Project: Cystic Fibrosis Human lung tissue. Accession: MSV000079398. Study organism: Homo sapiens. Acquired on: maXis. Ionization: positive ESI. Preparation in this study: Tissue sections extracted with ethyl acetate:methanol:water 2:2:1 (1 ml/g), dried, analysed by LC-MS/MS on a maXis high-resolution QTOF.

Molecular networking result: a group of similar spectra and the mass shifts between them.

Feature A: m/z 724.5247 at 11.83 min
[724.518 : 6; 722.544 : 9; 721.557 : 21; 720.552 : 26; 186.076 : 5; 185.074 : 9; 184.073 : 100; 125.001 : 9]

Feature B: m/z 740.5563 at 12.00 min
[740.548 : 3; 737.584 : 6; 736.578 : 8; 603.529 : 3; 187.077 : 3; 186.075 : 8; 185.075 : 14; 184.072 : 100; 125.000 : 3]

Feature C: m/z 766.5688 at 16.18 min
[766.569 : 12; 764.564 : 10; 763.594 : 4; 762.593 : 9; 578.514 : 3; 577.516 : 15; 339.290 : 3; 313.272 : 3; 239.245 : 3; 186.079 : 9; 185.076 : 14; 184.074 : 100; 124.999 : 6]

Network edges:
B = A +CH4 (16.032)
C = B +C2H2 (26.013)

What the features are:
B: Level 3: PC O-34:4 | C42H78NO7P | [M+H]+.
A: Best ion formula, uncertain: C41H75NO7P+.
C: Composition C44H81NO7P+; not identified further. Class: Glycerophospholipids.
